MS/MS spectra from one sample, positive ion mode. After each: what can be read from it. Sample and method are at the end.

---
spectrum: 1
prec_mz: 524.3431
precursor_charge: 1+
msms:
  116.071: 14  # C5H10NO2+
  169.133: 100  # C9H17N2O+
  170.137: 11
  185.164: 30  # C10H21N2O+
  197.128: 80  # C10H17N2O2+
  198.130: 8
  213.159: 24  # C11H21N2O2+
  215.138: 9  # C10H19N2O3+
  310.212: 13  # C16H28N3O3+
  312.194: 10  # C15H26N3O4+
Result: Ion C26H46N5O6+, likely [M+H]+ of C26H45N5O6; structure open. Estimated probability 1.00. Eluted at 3.3 min.
Possible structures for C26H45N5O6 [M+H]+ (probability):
  CC(C)CC(NC(=O)C(N)C(C)C)C(=O)N1CCCC1C(=O)NC(C(=O)N1CCCC1C(=O)O)C(C)C (0.45)
  CCC(C)C(NC(=O)C(N)C(C)C)C(=O)N1CCCC1C(=O)NC(C(=O)N1CCCC1C(=O)O)C(C)C (in silico) (0.05)
  not listed (0.50)

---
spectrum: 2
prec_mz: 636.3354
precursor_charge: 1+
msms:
  120.081: 10  # C8H10N+
  233.129: 100  # C13H17N2O2+
  233.167: 21  # C14H21N2O+
  234.131: 15
  261.124: 80  # C14H17N2O3+
  261.156: 19  # C10H21N4O4+
  262.126: 11
  279.131: 22
  358.211: 9
  376.186: 37
Result: Ion C34H46N5O7+, likely [M+H]+ of C34H45N5O7; structure open. Estimated probability 0.99. Eluted at 3.7 min.
Possible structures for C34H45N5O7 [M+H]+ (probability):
  CCC(C)C(NC(=O)C(N)Cc1ccccc1)C(=O)N1CCCC1C(=O)NC(Cc1ccc(O)cc1)C(=O)N1CCCC1C(=O)O (in silico) (0.07)
  CC(C)CC(NC(=O)C(N)Cc1ccccc1)C(=O)N1CCCC1C(=O)NC(Cc1ccc(O)cc1)C(=O)N1CCCC1C(=O)O (in silico) (0.05)
  not listed (0.88)

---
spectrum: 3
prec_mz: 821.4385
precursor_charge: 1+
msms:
  169.134: 27  # C9H17N2O+
  215.139: 81  # C10H19N2O3+
  272.160: 37
  338.134: 27
  385.244: 41
  409.209: 41
  437.203: 100
  550.286: 43
  581.365: 24
  607.307: 32
Result: Ion C38H61N8O12+, likely [M+H]+ of C38H60N8O12; structure open. Estimated probability 0.93. Eluted at 3.7 min.
Possible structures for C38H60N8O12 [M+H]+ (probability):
  CC(C)CC(NC(=O)C(NC(=O)C1CCCN1C(=O)C(CCC(=O)O)NC(=O)C1CCC(=O)N1)C(C)C)C(=O)NCC(=O)N1CCCC1C(=O)NC(C(=O)O)C(C)C (in silico) (0.20)
  not listed (0.80)

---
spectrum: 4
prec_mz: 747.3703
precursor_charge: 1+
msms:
  116.070: 13  # C5H10NO2+
  233.129: 100  # C13H17N2O2+
  234.133: 25
  261.123: 79  # C14H17N2O3+
  262.127: 14
  279.133: 10
  372.196: 13
  376.184: 32
  377.190: 12
  469.248: 23
Result: Ion C39H51N6O9+, likely [M+H]+ of C39H50N6O9; structure open. Estimated probability 0.94. Eluted at 4.2 min.

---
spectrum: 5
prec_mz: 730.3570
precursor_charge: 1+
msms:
  147.112: 8  # C6H15N2O2+
  217.133: 20  # C13H17N2O+
  226.155: 14  # C11H20N3O2+
  244.165: 100  # C11H22N3O3+
  245.169: 13
  340.132: 20
  391.235: 4
  459.206: 5
  488.286: 14
  730.359: 80  # precursor
Result: Ion C35H52N7O8S+, likely [M+H]+ of C35H51N7O8S; structure open. Estimated probability 0.96. Eluted at 3.5 min.
Possible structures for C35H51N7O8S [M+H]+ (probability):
  CSCCC(NC(=O)C1CCC(=O)N1)C(=O)N1CCCC1C(=O)NC(Cc1ccccc1)C(=O)N1CCCC1C(=O)NC(CCCCN)C(=O)O (in silico) (0.23)
  not listed (0.77)

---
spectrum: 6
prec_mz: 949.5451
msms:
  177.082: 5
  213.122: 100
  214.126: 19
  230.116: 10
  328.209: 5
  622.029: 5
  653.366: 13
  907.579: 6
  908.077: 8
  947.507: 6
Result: No annotation. Eluted at 3.9 min.

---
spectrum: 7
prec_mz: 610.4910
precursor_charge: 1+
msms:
  135.117: 6  # C10H15+
  223.062: 9
  269.864: 5
  286.012: 5
  287.832: 6
  299.060: 7
  311.292: 100  # C20H39O2+
  312.300: 14
  313.305: 6
  355.064: 18
Result: Composition C32H68NO9+; not identified further. This ion alone may not settle the call. Estimated probability 0.94. Eluted at 9.4 min.

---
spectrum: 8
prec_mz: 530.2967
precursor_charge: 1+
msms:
  120.080: 6  # C8H10N+
  127.086: 33  # C6H11N2O+
  155.081: 44  # C7H11N2O2+
  156.084: 3
  183.148: 4  # C10H19N2O+
  217.133: 5  # C13H17N2O+
  229.154: 100  # C11H21N2O3+
  230.157: 12
  284.138: 9
  302.150: 5  # C16H20N3O3+
Result: Ion C27H40N5O6+, likely [M+H]+ of C27H39N5O6; structure open. Class: Polypeptides. Estimated probability 0.99. Eluted at 3.7 min.
Possible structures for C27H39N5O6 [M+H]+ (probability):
  CCC(C)C(NC(=O)C1CCCN1C(=O)C(Cc1ccccc1)NC(=O)C1CCCN1C(=O)CN)C(=O)O (0.49)
  CC(C)CC(NC(=O)C1CCCN1C(=O)C(Cc1ccccc1)NC(=O)C1CCCN1C(=O)CN)C(=O)O (0.21)
  not listed (0.30)

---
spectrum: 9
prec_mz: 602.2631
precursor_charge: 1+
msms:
  116.070: 11  # C5H10NO2+
  167.083: 14
  217.133: 100  # C13H17N2O+
  218.138: 15
  243.081: 8
  245.127: 33
  246.130: 7
  263.141: 11
  340.133: 17
  360.187: 9
Result: Ion C29H40N5O7S+, likely [M+H]+ of C29H39N5O7S; structure open. Estimated probability 0.97. Eluted at 3.9 min.
Possible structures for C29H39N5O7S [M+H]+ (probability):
  CSCCC(NC(=O)C1CCC(=O)N1)C(=O)N1CCCC1C(=O)NC(Cc1ccccc1)C(=O)N1CCCC1C(=O)O (in silico) (0.22)
  not listed (0.78)

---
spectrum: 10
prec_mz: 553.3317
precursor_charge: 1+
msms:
  141.102: 7  # C7H13N2O+
  155.116: 5
  183.115: 6  # C14H15+
  195.114: 5
  200.141: 35
  228.134: 9  # C10H18N3O3+
  229.154: 100  # C11H21N2O3+
  230.157: 7
  326.207: 85
  327.208: 15
Result: Ion C26H45N6O7+, likely [M+H]+ of C26H44N6O7; structure open. Estimated probability 0.96. Eluted at 3.6 min.
Possible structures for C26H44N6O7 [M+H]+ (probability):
  CCC(C)C(NC(=O)C(N)CC(N)=O)C(=O)N1CCCC1C(=O)N1CCCC1C(=O)NC(CC(C)C)C(=O)O (0.30)
  CCC(C)C(NC(=O)C1CCCN1C(=O)C1CCCN1C(=O)C(NC(=O)C(N)CC(N)=O)C(C)CC)C(=O)O (in silico) (0.08)
  not listed (0.62)

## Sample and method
MS platform: maXis
Time: 6 h
Setting: bioreactor
Treatment: Leucochoic acid
Data set: Bile Acid Bioreactor Samples
